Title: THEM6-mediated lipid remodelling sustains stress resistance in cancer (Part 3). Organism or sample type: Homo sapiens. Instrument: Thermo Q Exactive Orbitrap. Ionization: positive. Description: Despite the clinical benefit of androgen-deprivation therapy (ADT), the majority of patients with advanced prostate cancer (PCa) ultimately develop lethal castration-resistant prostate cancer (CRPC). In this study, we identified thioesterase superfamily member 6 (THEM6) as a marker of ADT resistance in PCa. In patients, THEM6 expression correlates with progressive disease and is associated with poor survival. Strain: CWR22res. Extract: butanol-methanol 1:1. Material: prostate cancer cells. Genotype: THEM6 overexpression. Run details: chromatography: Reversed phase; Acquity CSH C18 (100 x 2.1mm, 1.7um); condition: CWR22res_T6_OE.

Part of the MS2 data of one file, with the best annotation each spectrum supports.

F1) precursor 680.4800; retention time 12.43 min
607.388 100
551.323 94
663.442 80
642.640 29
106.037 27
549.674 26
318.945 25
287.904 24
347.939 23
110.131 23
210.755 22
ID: Unassigned.

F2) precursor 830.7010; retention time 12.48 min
184.073 100 C5H15NO4P+
475.451 7 C32H59O2+
720.800 7
133.917 7
58.997 5
ID: [M+H]+ of PC O-40:1, C48H96NO7P (rule-based lipid annotation).

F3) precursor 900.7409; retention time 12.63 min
184.073 100 C5H15NO4P+
900.732 15 C52H103NO8P+ (precursor)
190.876 6
279.070 6
93.943 6
142.979 5
ID: [M+H]+ of PC 44:1, C52H102NO8P (rule-based lipid annotation). Only the total of carbons and double bonds is known.

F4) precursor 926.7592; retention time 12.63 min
184.073 100 C5H15NO4P+
338.901 29
240.923 27
550.216 22
926.749 21 C54H105NO8P+ (precursor)
693.372 19
624.941 18
74.995 16
ID: phosphatidylcholine; PC 46:2; C54H104NO8P; [M+H]+. Sum composition; the individual chains are not resolved.

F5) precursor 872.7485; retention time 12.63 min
382.863 100
184.073 82 C5H15NO4P+
792.978 21
691.506 21
576.467 19
188.054 18
ID: Level 3: PC O-43:1 | C51H102NO7P | [M+H]+. Only the total of carbons and double bonds is known.

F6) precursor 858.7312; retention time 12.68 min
184.073 100 C5H15NO4P+
858.730 6 C50H101NO7P+ (precursor)
ID: Level 3: PC O-42:1 | C50H100NO7P | [M+H]+. Sum composition; the individual chains are not resolved.

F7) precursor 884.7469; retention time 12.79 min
184.073 100 C5H15NO4P+
525.243 15
736.942 13
614.594 12
63.911 10
74.898 9
ID: [M+H]+ of PC O-44:2, C52H102NO7P (rule-based lipid annotation).

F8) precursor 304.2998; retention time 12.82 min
304.299 100 C21H38N+ (precursor)
111.117 41 C8H15+
164.930 14
199.169 12
240.284 6
297.210 6
ID: Composition C21H38N+; not identified further.

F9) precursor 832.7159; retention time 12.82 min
184.073 100 C5H15NO4P+
832.706 13 C48H99NO7P+ (precursor)
825.919 6
476.302 6
159.080 6 C11H11O+
741.451 5
763.813 5
491.936 5
197.002 5
593.672 5
136.003 5
124.867 4
ID: Lipid: PC O-40:0 (C48H98NO7P, [M+H]+).

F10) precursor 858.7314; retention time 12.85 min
184.073 100 C5H15NO4P+
216.753 9
314.341 9 C20H44NO+
180.218 7
114.040 7
ID: ether phosphatidylcholine; PC O-42:1; C50H100NO7P; [M+H]+. Only the total of carbons and double bonds is known.

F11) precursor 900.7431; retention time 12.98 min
184.073 100 C5H15NO4P+
771.760 17
586.844 16
153.189 14
327.867 13
771.929 12
144.047 12
ID: Lipid: PC 44:1 (C52H102NO8P, [M+H]+). Only the total of carbons and double bonds is known.

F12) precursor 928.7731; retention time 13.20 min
184.073 100 C5H15NO4P+
918.945 12
115.145 9
291.014 9
471.888 8
110.906 8
518.776 8
326.329 7
145.097 7
ID: PC 46:1, C54H106NO8P, [M+H]+; phosphatidylcholine by its class-specific fragments.

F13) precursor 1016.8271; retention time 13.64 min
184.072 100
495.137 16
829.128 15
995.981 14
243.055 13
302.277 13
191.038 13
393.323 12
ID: Unassigned.

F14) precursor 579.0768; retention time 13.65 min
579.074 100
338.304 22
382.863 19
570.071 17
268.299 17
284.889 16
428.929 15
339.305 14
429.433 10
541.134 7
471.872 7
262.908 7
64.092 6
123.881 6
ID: Unassigned.

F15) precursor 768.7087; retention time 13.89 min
523.470 100 C33H63O4+
509.455 83 C32H61O4+
495.439 61 C31H59O4+
450.831 42
455.745 39
689.785 39
385.107 39
160.046 36
234.925 35
173.924 34
74.920 29
ID: [M+NH4]+ of TG 44:0, C47H90O6 (rule-based lipid annotation). Sum composition; the individual chains are not resolved.

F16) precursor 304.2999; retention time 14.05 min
304.299 100 C21H38N+ (precursor)
111.117 46 C8H15+
199.169 13
164.929 9
91.054 8 C7H7+
94.002 5
116.972 5
94.009 5
ID: Composition C21H38N+; not identified further.

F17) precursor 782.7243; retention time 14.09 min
509.454 100 C32H61O4+
523.471 85 C33H63O4+
537.486 70 C34H65O4+
222.227 37
ID: Ion formula probably C48H96NO6+.

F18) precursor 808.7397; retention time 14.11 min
509.455 100 C32H61O4+
549.484 69 C35H65O4+
563.499 67 C36H67O4+
537.487 58 C34H65O4+
612.766 45
577.520 45 C37H69O4+
306.067 42
210.871 41
252.757 40
301.713 39
146.043 39
139.034 38
178.090 38
ID: triacylglycerol; TG 47:1; C50H94O6; [M+NH4]+. Sum composition; the individual chains are not resolved.

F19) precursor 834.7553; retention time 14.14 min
563.502 100 C36H67O4+
535.473 84 C34H63O4+
575.498 63
322.898 61
166.945 59
187.144 58
273.303 56
130.139 50
ID: [M+NH4]+ of TG 49:2, C52H96O6 (rule-based lipid annotation). Sum composition; the individual chains are not resolved.

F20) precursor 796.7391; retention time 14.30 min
523.469 100 C33H63O4+
551.499 50
404.845 37
537.483 34
502.823 22
509.457 12
109.101 10 C8H13+
328.979 9
137.131 8 C10H17+
191.146 8
ID: [M+NH4]+ of TG 46:0, C49H94O6 (rule-based lipid annotation).

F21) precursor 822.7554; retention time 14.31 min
549.487 100 C35H65O4+
523.472 49 C33H63O4+
577.515 41 C37H69O4+
551.503 26 C35H67O4+
744.506 17
563.501 17 C36H67O4+
689.586 15
120.112 15
343.783 13
376.260 13 C23H36O4+•
127.962 11
ID: Lipid: TG 48:1 (C51H96O6, [M+NH4]+).

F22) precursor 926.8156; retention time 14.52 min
627.531 100 C41H71O4+
603.536 73
448.318 18 C30H42NO2+
231.199 17
309.056 16
93.059 16
233.254 15
72.024 14
88.991 13
69.070 12 C5H9+
ID: Level 3: TG 56:5 | C59H104O6 | [M+NH4]+.

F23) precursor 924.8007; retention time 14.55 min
579.534 100 C37H71O4+
95.085 18 C7H11+
721.237 16
715.591 15
742.970 15
311.237 14 C22H31O+
144.810 14
ID: Likely formula C59H102O6 ([M+NH4]+, ion C59H106NO6+). Likely class: Glycerolipids.

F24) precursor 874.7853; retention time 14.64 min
551.501 100 C35H67O4+
601.519 58 C39H69O4+
575.501 35 C37H67O4+
313.273 31 C19H37O3+
577.518 23 C37H69O4+
271.240 23
205.194 15 C15H25+
605.539 13 C38H71NO4+•
109.101 13 C8H13+
714.527 12
469.036 11
272.720 9
248.089 9
62.037 8
ID: [M+NH4]+ of TG 52:3, C55H100O6 (rule-based lipid annotation).

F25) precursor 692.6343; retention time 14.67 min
369.351 100 C27H45+
147.116 15 C11H15+
372.903 9
153.170 9
146.840 8
54.897 8
156.810 8
ID: CE 20:3, C47H78O2, [M+NH4]+; cholesteryl ester by its class-specific fragments. Double-bond position and branching are not determined.

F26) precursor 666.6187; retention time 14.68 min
369.351 100 C27H45+
539.501 24
528.432 23
235.296 23
109.961 22
82.021 20
86.882 18
ID: cholesteryl ester; CE 18:2; C45H76O2; [M+NH4]+.

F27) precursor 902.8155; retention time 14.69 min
603.533 100 C39H71O4+
265.252 6 C18H33O+
67.060 4
95.085 3
81.070 2
83.085 2
ID: Level 3: TG 54:3 | C57H104O6 | [M+NH4]+.

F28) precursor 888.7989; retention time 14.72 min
615.526 100
589.516 91 C38H69O4+
603.531 71 C39H71O4+
313.273 60 C19H37O3+
551.506 54
577.517 43 C37H69O4+
132.037 32
ID: [M+NH4]+ of TG 53:3, C56H102O6 (rule-based lipid annotation). Only the total of carbons and double bonds is known.

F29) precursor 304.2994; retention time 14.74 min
304.298 100 C21H38N+ (precursor)
111.117 29 C8H15+
91.054 7 C7H7+
265.279 6
76.883 5
ID: Composition C21H38N+; not identified further.

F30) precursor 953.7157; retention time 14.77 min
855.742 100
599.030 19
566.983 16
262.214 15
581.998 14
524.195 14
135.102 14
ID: No annotation.

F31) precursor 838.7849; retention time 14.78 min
565.519 100 C36H69O4+
551.503 47 C35H67O4+
490.552 18
830.969 15
81.024 15
109.101 14 C8H13+
418.199 14
166.002 13
ID: [M+NH4]+ of TG 49:0, C52H100O6 (rule-based lipid annotation). Only the total of carbons and double bonds is known.

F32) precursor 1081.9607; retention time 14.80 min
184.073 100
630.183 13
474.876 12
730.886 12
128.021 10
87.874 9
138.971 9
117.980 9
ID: No annotation.

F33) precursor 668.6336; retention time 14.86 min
369.350 100 C27H45+
161.132 10 C12H17+
135.116 8 C10H15+
95.085 7 C7H11+
205.898 7
358.812 7
215.179 6 C16H23+
235.241 6 C17H31+
147.117 6 C11H15+
262.901 6
ID: Level 3: CE 18:1 | C45H78O2 | [M+NH4]+. Double-bond position and branching are not determined.
